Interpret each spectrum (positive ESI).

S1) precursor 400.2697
[400.269, 100] = C21H38NO6+ precursor
[330.132, 5]
[323.185, 4] = C18H27O5+ loss of C3H11NO
[284.126, 11] = C14H20O6+•
[269.156, 3]
[232.118, 4] = C10H18NO5+ loss of C11H20O
[221.154, 18] = C14H21O2+ loss of C7H17NO4
[219.138, 10] = C14H19O2+ loss of C7H19NO4
[203.143, 11] = C14H19O+ loss of C7H19NO5
[193.158, 4] = C13H21O+
[191.142, 5] = C13H19O+
[185.133, 7] = C14H17+
[179.143, 3] = C12H19O+
[177.127, 4] = C12H17O+
[175.148, 10] = C13H19+
[161.132, 8] = C12H17+
[144.102, 6] = C7H14NO2+
[137.096, 6] = C9H13O+
[127.112, 5] = C8H15O+
[123.080, 3] = C8H11O+
[121.101, 5] = C9H13+
[119.085, 10] = C9H11+
[113.096, 7] = C7H13O+
[109.101, 7] = C8H13+
[107.086, 4] = C8H11+
[105.070, 3] = C8H9+
[95.086, 12] = C7H11+
[93.070, 7] = C7H9+
[91.054, 4] = C7H7+
[85.101, 5] = C6H13+
[85.028, 57] = C4H5O2+
[83.086, 4] = C6H11+
[81.070, 7] = C6H9+
[67.055, 9] = C5H7+
[60.081, 21] = C3H10N+
[57.070, 5] = C4H9+
Assignment: [M+H]+ of CAR 14:2;O2, C21H37NO6 (rule-based lipid annotation). Elutes at 265 s.

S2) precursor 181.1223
[181.122, 100] = C11H17O2+ precursor
[166.078, 1]
[163.112, 21] = C11H15O+ loss of H2O
[153.127, 2] = C10H17O+ loss of CO
[145.101, 6] = C11H13+ loss of 2 H2O
[139.075, 5] = C8H11O2+ loss of C3H6
[137.132, 1] = C10H17+ loss of CO2
[135.117, 26] = C10H15+ loss of CH2O2
[125.060, 2] = C7H9O2+ loss of C4H8
[123.080, 2] = C8H11O+ loss of C3H6O
[121.101, 8] = C9H13+ loss of C2H4O2
[121.065, 1] = C8H9O+ loss of C3H8O
[119.085, 1] = C9H11+ loss of C2H6O2
[111.044, 1] = C6H7O2+ loss of C5H10
[109.101, 1] = C8H13+ loss of C3H4O2
[107.085, 12] = C8H11+ loss of C3H6O2
[105.070, 1] = C8H9+ loss of C3H8O2
[97.065, 1] = C6H9O+ loss of C5H8O
[95.085, 7] = C7H11+ loss of C4H6O2
[93.070, 5] = C7H9+ loss of C4H8O2
[81.070, 3] = C6H9+ loss of C5H8O2
[79.054, 1] = C6H7+ loss of C5H10O2
[69.070, 1] = C5H9+ loss of C6H8O2
[69.034, 1] = C4H5O+ loss of C7H12O
[67.055, 1] = C5H7+ loss of C6H10O2
[59.050, 1] = C3H7O+ loss of C8H10O
[57.070, 1] = C4H9+ loss of C7H8O2
Assignment: [M+H]+, C11H16O2, C12=CC(=O)OC1(C)CCCC2(C)C, Dihydroactinidiolide [level 2]. Elutes at 265 s.

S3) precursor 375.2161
[375.214, 100] = C22H31O5+ precursor
[357.205, 23] = C22H29O4+ loss of H2O
[339.196, 12] = C22H27O3+ loss of 2 H2O
[199.148, 10] = C15H19+ loss of C7H12O5
[185.132, 23] = C14H17+ loss of C8H14O5
[183.117, 7] = C14H15+ loss of C8H16O5
[173.132, 10] = C13H17+
[157.101, 11] = C12H13+
[153.054, 16] = C8H9O3+
[149.096, 7] = C10H13O+
[147.080, 7] = C10H11O+
[145.101, 8] = C11H13+
[143.086, 10] = C11H11+
[135.081, 7] = C9H11O+
[133.101, 10] = C10H13+
[131.086, 14] = C10H11+
[129.070, 12] = C10H9+
[119.086, 13] = C9H11+
[117.070, 12] = C9H9+
[111.044, 14] = C6H7O2+
[109.065, 9] = C7H9O+
[107.085, 8] = C8H11+
[107.049, 15] = C7H7O+
[105.070, 14] = C8H9+
[99.044, 7] = C5H7O2+
[97.065, 7] = C6H9O+
[95.086, 12] = C7H11+
[95.049, 9] = C6H7O+
[93.070, 14] = C7H9+
[91.054, 10] = C7H7+
[85.028, 14] = C4H5O2+
[83.049, 7] = C5H7O+
[81.070, 12] = C6H9+
[81.034, 7] = C5H5O+
[79.054, 15] = C6H7+
[67.055, 8] = C5H7+
Assignment: The ion is C22H31O5+. Elutes at 267 s.

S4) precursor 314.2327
[314.235, 38] = C17H32NO4+ precursor
[300.064, 2]
[297.187, 3]
[255.159, 11] = C14H23O4+ loss of C3H9N
[189.127, 42]
[185.132, 3]
[178.086, 2]
[171.117, 5] = C13H15+ loss of C4H17NO4
[161.132, 23] = C12H17+ loss of C5H15NO4
[157.049, 2]
[153.128, 10] = C10H17O+ loss of C7H15NO3
[147.117, 58] = C11H15+ loss of C6H17NO4
[147.080, 5] = C10H11O+ loss of C7H21NO3
[145.101, 5] = C11H13+ loss of C6H19NO4
[144.101, 3]
[143.085, 4]
[135.117, 4] = C10H15+ loss of C7H17NO4
[133.101, 5] = C10H13+ loss of C7H19NO4
[131.086, 3]
[126.022, 15]
[119.085, 13] = C9H11+ loss of C8H21NO4
[111.117, 2]
[109.101, 4] = C8H13+
[109.065, 2]
[107.086, 4]
[105.070, 11] = C8H9+
[95.085, 2]
[93.070, 4]
[91.054, 3]
[85.028, 100] = C4H5O2+
[83.086, 3]
[81.070, 6] = C6H9+
[79.054, 3]
[69.070, 6] = C5H9+
[67.055, 3]
[60.081, 11] = C3H10N+
Assignment: acylcarnitine; CAR 10:1; C17H31NO4; [M+H]+. Elutes at 267 s.

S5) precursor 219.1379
[219.138, 100] = C14H19O2+ precursor
[201.127, 34] = C14H17O+ loss of H2O
[183.117, 33] = C14H15+ loss of 2 H2O
[173.132, 17] = C13H17+ loss of CH2O2
[173.096, 16] = C12H13O+ loss of C2H6O
[159.117, 53] = C12H15+ loss of C2H4O2
[159.080, 6] = C11H11O+ loss of C3H8O
[157.101, 16] = C12H13+ loss of C2H6O2
[155.085, 13] = C12H11+ loss of C2H8O2
[147.080, 3] = C10H11O+ loss of C4H8O
[145.101, 13] = C11H13+ loss of C3H6O2
[141.070, 19] = C11H9+ loss of C3H10O2
[139.075, 3] = C8H11O2+ loss of C6H8
[135.080, 12] = C9H11O+ loss of C5H8O
[133.101, 4] = C10H13+ loss of C4H6O2
[133.065, 3] = C9H9O+ loss of C5H10O
[131.085, 26] = C10H11+ loss of C4H8O2
[129.070, 9] = C10H9+ loss of C4H10O2
[123.080, 8] = C8H11O+ loss of C6H8O
[121.101, 3] = C9H13+ loss of C5H6O2
[121.065, 9] = C8H9O+ loss of C6H10O
[119.086, 13] = C9H11+ loss of C5H8O2
[117.070, 23] = C9H9+ loss of C5H10O2
[107.085, 4] = C8H11+ loss of C6H8O2
[107.049, 3] = C7H7O+ loss of C7H12O
[105.070, 17] = C8H9+ loss of C6H10O2
[97.065, 3] = C6H9O+ loss of C8H10O
[95.086, 5] = C7H11+ loss of C7H8O2
[95.049, 3] = C6H7O+ loss of C8H12O
[93.070, 10] = C7H9+ loss of C7H10O2
[91.054, 45] = C7H7+ loss of C7H12O2
[83.049, 3] = C5H7O+ loss of C9H12O
[81.070, 9] = C6H9+ loss of C8H10O2
[79.054, 12] = C6H7+ loss of C8H12O2
[67.055, 11] = C5H7+ loss of C9H12O2
[55.055, 3] = C4H7+ loss of C10H12O2
Assignment: The ion is C14H19O2+. Elutes at 268 s.

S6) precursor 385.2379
[385.234, 48] = C24H33O4+ precursor
[283.169, 66] = C19H23O2+ loss of C5H10O2
[235.132, 48] = C14H19O3+ loss of C10H14O
[223.133, 22] = C13H19O3+ loss of C11H14O
[213.127, 21] = C15H17O+ loss of C9H16O3
[207.138, 81] = C13H19O2+ loss of C11H14O2
[199.112, 22] = C14H15O+ loss of C10H18O3
[190.135, 28] = C13H18O+•
[189.127, 26] = C13H17O+ loss of C11H16O3
[175.112, 35] = C12H15O+
[167.070, 30] = C9H11O3+
[163.112, 100] = C11H15O+
[161.096, 50] = C11H13O+
[157.101, 26] = C12H13+
[151.075, 77] = C9H11O2+
[149.096, 35] = C10H13O+
[147.080, 28] = C10H11O+
[145.101, 31] = C11H13+
[143.085, 30] = C11H11+
[135.080, 55] = C9H11O+
[133.101, 28] = C10H13+
[131.086, 27] = C10H11+
[125.096, 28] = C8H13O+
[123.080, 32] = C8H11O+
[121.101, 27] = C9H13+
[119.086, 51] = C9H11+
[109.101, 21] = C8H13+
[109.065, 20] = C7H9O+
[107.086, 82] = C8H11+
[95.086, 34] = C7H11+
[95.049, 24] = C6H7O+
[93.070, 26] = C7H9+
[85.029, 49] = C4H5O2+
[83.086, 23] = C6H11+
[81.070, 22] = C6H9+
[71.050, 27] = C4H7O+
Assignment: Precursor ion composition C24H33O4+; no structure assigned. Elutes at 268 s.

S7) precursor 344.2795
[326.220, 20]
[308.258, 100] = C19H34NO2+ loss of 2 H2O
[308.209, 5]
[290.248, 12] = C19H32NO+ loss of 3 H2O
[278.248, 6] = C18H32NO+ loss of CH6O3
[219.138, 8]
[181.159, 9] = C12H21O+ loss of C7H17NO3
[145.101, 7] = C11H13+ loss of C8H25NO4
[143.085, 6] = C11H11+
[133.101, 9] = C10H13+
[131.086, 8] = C10H11+
[129.070, 6] = C10H9+
[126.022, 12]
[121.101, 6] = C9H13+
[119.086, 10] = C9H11+
[117.070, 6] = C9H9+
[112.076, 12] = C6H10NO+
[110.060, 8] = C6H8NO+
[109.065, 7] = C7H9O+
[107.086, 9] = C8H11+
[105.070, 10] = C8H9+
[97.101, 17] = C7H13+
[97.065, 5] = C6H9O+
[95.086, 11] = C7H11+
[95.049, 5] = C6H7O+
[94.065, 11] = C6H8N+
[93.070, 17] = C7H9+
[91.054, 15] = C7H7+
[83.086, 11] = C6H11+
[82.065, 54] = C5H8N+
[81.070, 17] = C6H9+
[80.050, 7] = C5H6N+
[79.054, 10] = C6H7+
[69.070, 13] = C5H9+
[67.055, 10] = C5H7+
[55.055, 9] = C4H7+
Assignment: The ion is C19H38NO4+. Elutes at 268 s.

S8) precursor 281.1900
[281.190, 100] = C20H25O+ precursor
[263.180, 30] = C20H23+ loss of H2O
[253.195, 5] = C19H25+ loss of CO
[239.144, 5] = C17H19O+ loss of C3H6
[237.164, 9] = C18H21+ loss of C2H4O
[235.148, 5] = C18H19+ loss of C2H6O
[225.128, 5] = C16H17O+ loss of C4H8
[221.132, 15] = C17H17+ loss of C3H8O
[211.111, 6] = C15H15O+ loss of C5H10
[209.132, 9] = C16H17+ loss of C4H8O
[207.117, 8] = C16H15+ loss of C4H10O
[197.132, 18] = C15H17+ loss of C5H8O
[197.096, 5] = C14H13O+ loss of C6H12
[195.117, 8] = C15H15+ loss of C5H10O
[193.101, 7] = C15H13+ loss of C5H12O
[185.132, 4] = C14H17+ loss of C6H8O
[183.117, 10] = C14H15+ loss of C6H10O
[181.101, 10] = C14H13+ loss of C6H12O
[179.086, 4] = C14H11+ loss of C6H14O
[171.117, 7] = C13H15+ loss of C7H10O
[169.101, 12] = C13H13+ loss of C7H12O
[167.086, 7] = C13H11+ loss of C7H14O
[157.101, 6] = C12H13+ loss of C8H12O
[155.086, 9] = C12H11+ loss of C8H14O
[145.101, 4] = C11H13+ loss of C9H12O
[143.085, 5] = C11H11+ loss of C9H14O
[141.070, 8] = C11H9+ loss of C9H16O
[131.085, 6] = C10H11+ loss of C10H14O
[129.070, 4] = C10H9+ loss of C10H16O
[117.070, 4] = C9H9+ loss of C11H16O
[105.070, 4] = C8H9+ loss of C12H16O
[97.065, 5] = C6H9O+ loss of C14H16
[95.086, 5] = C7H11+ loss of C13H14O
[93.070, 4] = C7H9+ loss of C13H16O
[81.070, 6] = C6H9+
[67.055, 4] = C5H7+
Assignment: The ion is C20H25O+. Elutes at 268 s.

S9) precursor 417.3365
[417.336, 47] = C27H45O3+ precursor
[399.326, 100] = C27H43O2+ loss of H2O
[381.315, 12] = C27H41O+ loss of 2 H2O
[305.247, 16] = C20H33O2+ loss of C7H12O
[291.232, 11] = C19H31O2+ loss of C8H14O
[255.211, 17] = C19H27+ loss of C8H18O3
[253.195, 20]
[227.179, 17] = C17H23+ loss of C10H22O3
[213.164, 23] = C16H21+
[201.163, 11] = C15H21+
[199.148, 21] = C15H19+
[187.148, 12] = C14H19+
[185.132, 14] = C14H17+
[173.132, 20] = C13H17+
[172.133, 15]
[171.117, 15] = C13H15+
[161.132, 22] = C12H17+
[159.117, 47] = C12H15+
[157.101, 12] = C12H13+
[149.133, 11] = C11H17+
[147.117, 28] = C11H15+
[145.101, 47] = C11H13+
[135.117, 18] = C10H15+
[133.101, 26] = C10H13+
[131.085, 12] = C10H11+
[123.117, 9] = C9H15+
[121.101, 20] = C9H13+
[119.085, 24] = C9H11+
[109.101, 35] = C8H13+
[107.085, 35] = C8H11+
[105.070, 15] = C8H9+
[95.085, 31] = C7H11+
[93.070, 16] = C7H9+
[81.071, 26]
[72.082, 13]
[67.055, 16]
Assignment: The ion is C27H45O3+. Class: Steroids and steroid derivatives. Elutes at 271 s.

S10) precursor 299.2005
[299.200, 100] = C20H27O2+ precursor
[281.190, 25] = C20H25O+ loss of H2O
[263.179, 14] = C20H23+ loss of 2 H2O
[253.195, 7] = C19H25+ loss of CH2O2
[239.179, 10] = C18H23+ loss of C2H4O2
[229.122, 8] = C15H17O2+ loss of C5H10
[215.143, 10] = C15H19O+ loss of C5H8O
[211.111, 6] = C15H15O+ loss of C5H12O
[201.127, 6] = C14H17O+ loss of C6H10O
[199.148, 7] = C15H19+ loss of C5H8O2
[197.132, 14] = C15H17+ loss of C5H10O2
[187.112, 9] = C13H15O+ loss of C7H12O
[185.132, 16] = C14H17+ loss of C6H10O2
[183.117, 12] = C14H15+ loss of C6H12O2
[171.117, 18] = C13H15+ loss of C7H12O2
[169.101, 14] = C13H13+ loss of C7H14O2
[159.117, 8] = C12H15+ loss of C8H12O2
[157.101, 18] = C12H13+ loss of C8H14O2
[155.085, 9] = C12H11+ loss of C8H16O2
[145.101, 13] = C11H13+ loss of C9H14O2
[143.085, 17] = C11H11+ loss of C9H16O2
[141.070, 6] = C11H9+ loss of C9H18O2
[133.101, 9] = C10H13+ loss of C10H14O2
[131.085, 15] = C10H11+ loss of C10H16O2
[129.070, 17] = C10H9+ loss of C10H18O2
[119.085, 9] = C9H11+ loss of C11H16O2
[117.070, 10] = C9H9+ loss of C11H18O2
[107.085, 7] = C8H11+ loss of C12H16O2
[105.070, 10] = C8H9+ loss of C12H18O2
[97.065, 7] = C6H9O+
[95.086, 9] = C7H11+
[93.070, 10] = C7H9+
[91.054, 9] = C7H7+
[81.070, 10] = C6H9+
[79.054, 8] = C6H7+
[67.055, 6] = C5H7+
Assignment: The ion is C20H27O2+. Elutes at 272 s.

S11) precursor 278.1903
[278.190, 100] = C20H24N+ precursor
[273.100, 2]
[255.091, 1]
[233.132, 41] = C18H17+ loss of C2H7N
[231.117, 1]
[229.111, 2]
[218.109, 6] = C17H14+•
[207.117, 1] = C16H15+ (*C=C1c2ccccc2CCc2ccccc21)
[205.101, 7] = C16H13+ (*C=C1c2ccccc2CCc2ccccc21)
[204.093, 1]
[203.085, 1]
[193.102, 2] = C15H13+ loss of C5H11N
[191.085, 16] = C15H11+ loss of C5H13N
[179.085, 3] = C14H11+ loss of C6H13N
[178.077, 4]
[155.085, 9] = C12H11+ loss of C8H13N
[141.070, 1] = C11H9+ loss of C9H15N
[129.070, 4] = C10H9+ loss of C10H15N
[117.070, 28] = C9H9+ loss of C11H15N
[105.070, 29] = C8H9+ loss of C12H15N
[91.054, 36] = C7H7+ benzyl/tropylium
[84.081, 11] = C5H10N+ loss of C15H14
[58.066, 3] = C3H8N+ dimethyliminium
[56.965, 1]
Assignment: Putatively Amitriptyline (C20H23N, [M+H]+): C1(=CCCN(C)C)c2ccccc2CCc2ccccc21. Elutes at 275 s.

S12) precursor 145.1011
[145.101, 100] = C11H13+ precursor
[143.086, 5]
[130.078, 21] = C10H10+•
[129.070, 3] = C10H9+ loss of CH4
[128.062, 2]
[122.019, 3]
[121.966, 1]
[118.065, 1]
[117.070, 20] = C9H9+ loss of C2H4
[116.062, 1]
[115.054, 2] = C9H7+ loss of C2H6
[105.070, 20] = C8H9+ loss of C3H4
[103.054, 1] = C8H7+ loss of C3H6
[91.054, 8] = C7H7+ loss of C4H6
[67.055, 1] = C5H7+ loss of C6H6
Assignment: The ion is C11H13+. May be an in-source fragment. Elutes at 275 s.

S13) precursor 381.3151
[381.315, 100] = C27H41O+ precursor
[363.305, 14] = C27H39+ loss of H2O
[281.227, 6] = C21H29+ loss of C6H12O
[255.211, 10] = C19H27+ loss of C8H14O
[253.195, 11] = C19H25+ loss of C8H16O
[241.195, 7] = C18H25+ loss of C9H16O
[227.179, 9] = C17H23+ loss of C10H18O
[215.179, 7] = C16H23+ loss of C11H18O
[213.164, 13] = C16H21+ loss of C11H20O
[201.163, 8] = C15H21+ loss of C12H20O
[199.148, 9] = C15H19+ loss of C12H22O
[187.148, 5] = C14H19+ loss of C13H22O
[185.132, 6] = C14H17+ loss of C13H24O
[175.148, 5] = C13H19+
[173.132, 10] = C13H17+
[171.117, 8] = C13H15+
[161.132, 11] = C12H17+
[159.117, 19] = C12H15+
[157.101, 6] = C12H13+
[149.132, 6] = C11H17+
[147.117, 11] = C11H15+
[145.101, 20] = C11H13+
[135.117, 9] = C10H15+
[133.101, 11] = C10H13+
[131.085, 7] = C10H11+
[121.101, 9] = C9H13+
[119.086, 12] = C9H11+
[109.101, 23] = C8H13+
[107.085, 15] = C8H11+
[105.070, 13] = C8H9+
[95.086, 16] = C7H11+
[93.070, 10] = C7H9+
[83.086, 6] = C6H11+
[81.070, 18] = C6H9+
[69.070, 6] = C5H9+
[67.055, 6] = C5H7+
Assignment: The ion is C27H41O+. Elutes at 276 s.

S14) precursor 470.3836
[417.336, 35] = C27H45O3+ loss of 2 H2O + NH3
[399.326, 63] = C27H43O2+ loss of H9NO3
[381.315, 100] = C27H41O+ loss of H11NO4
[363.305, 13]
[281.227, 6]
[271.206, 4]
[255.211, 9] = C19H27+
[253.195, 10] = C19H25+
[241.195, 5] = C18H25+
[227.180, 7] = C17H23+
[215.180, 5] = C16H23+
[213.164, 9] = C16H21+
[201.164, 5] = C15H21+
[199.148, 4] = C15H19+
[187.148, 3]
[173.132, 7] = C13H17+
[171.116, 5] = C13H15+
[161.133, 5] = C12H17+
[159.117, 10] = C12H15+
[157.101, 4]
[147.117, 7] = C11H15+
[145.101, 14] = C11H13+
[135.117, 5] = C10H15+
[133.101, 5] = C10H13+
[131.085, 4]
[128.071, 4]
[121.101, 6] = C9H13+
[119.086, 6] = C9H11+
[109.101, 15] = C8H13+
[107.086, 8] = C8H11+
[105.070, 6] = C8H9+
[95.085, 7] = C7H11+
[93.070, 5] = C7H9+
[83.086, 3]
[81.070, 9] = C6H9+
[67.055, 4] = C5H7+
Assignment: The ion is C27H52NO5+. Elutes at 276 s.

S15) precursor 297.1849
[297.185, 100] = C20H25O2+ precursor
[279.174, 30] = C20H23O+ loss of H2O
[261.164, 17] = C20H21+ loss of 2 H2O
[251.179, 10] = C19H23+ loss of CH2O2
[237.164, 16] = C18H21+ loss of C2H4O2
[235.149, 7]
[219.117, 7] = C17H15+ loss of C3H10O2
[213.128, 10] = C15H17O+ loss of C5H8O
[209.132, 8] = C16H17+ loss of C4H8O2
[197.133, 11] = C15H17+ loss of C5H8O2
[195.117, 15] = C15H15+ loss of C5H10O2
[183.117, 17] = C14H15+ loss of C6H10O2
[181.102, 10] = C14H13+ loss of C6H12O2
[171.117, 8] = C13H15+ loss of C7H10O2
[169.101, 17] = C13H13+ loss of C7H12O2
[167.085, 8] = C13H11+ loss of C7H14O2
[157.101, 8] = C12H13+ loss of C8H12O2
[155.086, 12] = C12H11+ loss of C8H14O2
[145.101, 8] = C11H13+ loss of C9H12O2
[143.086, 9] = C11H11+ loss of C9H14O2
[141.070, 8] = C11H9+ loss of C9H16O2
[133.101, 8] = C10H13+ loss of C10H12O2
[131.086, 10] = C10H11+ loss of C10H14O2
[129.070, 9] = C10H9+ loss of C10H16O2
[119.086, 6] = C9H11+ loss of C11H14O2
[117.070, 8] = C9H9+ loss of C11H16O2
[111.081, 7] = C7H11O+ loss of C13H14O
[107.086, 8] = C8H11+ loss of C12H14O2
[105.070, 12] = C8H9+ loss of C12H16O2
[95.085, 9] = C7H11+
[93.070, 8] = C7H9+
[91.054, 7] = C7H7+
[81.070, 13] = C6H9+
[79.054, 7] = C6H7+
[69.070, 7] = C5H9+
[67.055, 7] = C5H7+
Assignment: The ion is C20H25O2+. Elutes at 280 s.

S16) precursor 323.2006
[323.201, 100] = C22H27O2+ precursor
[305.190, 24] = C22H25O+ loss of H2O
[287.179, 10] = C22H23+ loss of 2 H2O
[277.195, 6] = C21H25+ loss of CH2O2
[263.179, 16] = C20H23+ loss of C2H4O2
[261.164, 6] = C20H21+ loss of C2H6O2
[235.148, 7] = C18H19+ loss of C4H8O2
[223.148, 7] = C17H19+ loss of C5H8O2
[221.133, 11] = C17H17+ loss of C5H10O2
[209.132, 11] = C16H17+ loss of C6H10O2
[207.117, 11] = C16H15+ loss of C6H12O2
[195.117, 13] = C15H15+ loss of C7H12O2
[193.101, 6] = C15H13+ loss of C7H14O2
[183.117, 9] = C14H15+ loss of C8H12O2
[181.101, 18] = C14H13+ loss of C8H14O2
[171.117, 9] = C13H15+ loss of C9H12O2
[169.101, 11] = C13H13+ loss of C9H14O2
[167.085, 14] = C13H11+ loss of C9H16O2
[159.117, 6] = C12H15+ loss of C10H12O2
[157.101, 7] = C12H13+ loss of C10H14O2
[155.085, 11] = C12H11+ loss of C10H16O2
[145.101, 7] = C11H13+ loss of C11H14O2
[143.085, 10] = C11H11+ loss of C11H16O2
[141.070, 6] = C11H9+ loss of C11H18O2
[133.101, 6] = C10H13+ loss of C12H14O2
[131.086, 10] = C10H11+ loss of C12H16O2
[129.070, 12] = C10H9+ loss of C12H18O2
[119.085, 6] = C9H11+
[117.070, 10] = C9H9+
[105.070, 8] = C8H9+
[95.086, 8] = C7H11+
[93.070, 10] = C7H9+
[91.054, 12] = C7H7+
[81.070, 9] = C6H9+
[79.054, 10] = C6H7+
[67.055, 6] = C5H7+
Assignment: The ion is C22H27O2+. Elutes at 280 s.

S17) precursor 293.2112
[293.209, 30] = C18H29O3+ precursor
[275.201, 100] = C18H27O2+ loss of H2O
[270.128, 4]
[257.190, 6] = C18H25O+ loss of 2 H2O
[247.205, 15] = C17H27O+ loss of CH2O2
[223.131, 4]
[184.073, 6]
[177.127, 7] = C12H17O+ loss of C6H12O2
[163.112, 19] = C11H15O+ loss of C7H14O2
[161.132, 4]
[159.117, 4]
[151.112, 19] = C10H15O+ loss of C8H14O2
[149.096, 8] = C10H13O+ loss of C8H16O2
[147.117, 8] = C11H15+ loss of C7H14O3
[145.101, 5] = C11H13+ loss of C7H16O3
[137.096, 5] = C9H13O+ loss of C9H16O2
[135.117, 11] = C10H15+ loss of C8H14O3
[135.080, 5] = C9H11O+ loss of C9H18O2
[133.101, 9] = C10H13+ loss of C8H16O3
[123.080, 5] = C8H11O+ loss of C10H18O2
[121.101, 9] = C9H13+ loss of C9H16O3
[119.086, 6] = C9H11+ loss of C9H18O3
[109.101, 11] = C8H13+ loss of C10H16O3
[107.085, 21] = C8H11+ loss of C10H18O3
[105.070, 6] = C8H9+ loss of C10H20O3
[104.107, 7]
[95.086, 9] = C7H11+ loss of C11H18O3
[95.049, 9] = C6H7O+ loss of C12H22O2
[93.070, 9] = C7H9+
[91.054, 4]
[83.086, 5] = C6H11+
[81.070, 9] = C6H9+
[79.054, 8] = C6H7+
[69.070, 5] = C5H9+
[67.055, 6] = C5H7+
[55.055, 5] = C4H7+
Assignment: The ion is C18H29O3+. Elutes at 281 s.
Possible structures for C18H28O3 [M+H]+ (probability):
9% 10-OPDA, CCC=CCC1C=CC(=O)C1CCCCCCCC(=O)O
8% FA 18:4+1O, CCC=CCC1C(=O)C=CC1CCCCCCCC(=O)O
5% 8-[5-[(E)-hex-1-enyl]furan-2-yl]octanoic acid, CCCCC=Cc1ccc(CCCCCCCC(=O)O)o1
78% not listed

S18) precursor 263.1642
[263.164, 100] = C16H23O3+ precursor
[245.153, 7] = C16H21O2+ loss of H2O
[227.143, 2] = C16H19O+ loss of 2 H2O
[217.159, 2] = C15H21O+ loss of CH2O2
[207.101, 11] = C12H15O3+ loss of C4H8
[203.143, 8] = C14H19O+ loss of C2H4O2
[199.148, 2] = C15H19+ loss of CH2O2 + H2O
[189.091, 9] = C12H13O2+ loss of C4H10O
[185.132, 4] = C14H17+ loss of C2H6O3
[179.106, 3] = C11H15O2+ loss of C5H8O
[163.075, 4] = C10H11O2+ loss of C6H12O
[161.096, 12] = C11H13O+ loss of C5H10O2
[159.117, 6] = C12H15+ loss of C4H8O3
[157.101, 4] = C12H13+ loss of C4H10O3
[149.096, 2] = C10H13O+ loss of C6H10O2
[147.080, 13] = C10H11O+ loss of C6H12O2
[145.101, 2] = C11H13+ loss of C5H10O3
[143.085, 3] = C11H11+ loss of C5H12O3
[137.096, 2] = C9H13O+ loss of C7H10O2
[137.060, 16] = C8H9O2+ loss of C8H14O
[135.080, 5] = C9H11O+ loss of C7H12O2
[133.101, 8] = C10H13+ loss of C6H10O3
[131.085, 2] = C10H11+ loss of C6H12O3
[125.059, 2] = C7H9O2+ loss of C9H14O
[121.101, 4] = C9H13+ loss of C7H10O3
[119.085, 9] = C9H11+ loss of C7H12O3
[111.044, 4] = C6H7O2+ loss of C10H16O
[109.065, 3] = C7H9O+ loss of C9H14O2
[107.085, 5] = C8H11+ loss of C8H12O3
[105.070, 4] = C8H9+ loss of C8H14O3
[95.085, 2] = C7H11+ loss of C9H12O3
[95.049, 2] = C6H7O+ loss of C10H16O2
[93.070, 4] = C7H9+ loss of C9H14O3
[83.049, 2] = C5H7O+ loss of C11H16O2
[81.070, 6] = C6H9+ loss of C10H14O3
[79.054, 2] = C6H7+ loss of C10H16O3
Assignment: The ion is C16H23O3+. Elutes at 281 s.

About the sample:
Source given for the study: environmental samples
Instrument: Q Exactive
Sample: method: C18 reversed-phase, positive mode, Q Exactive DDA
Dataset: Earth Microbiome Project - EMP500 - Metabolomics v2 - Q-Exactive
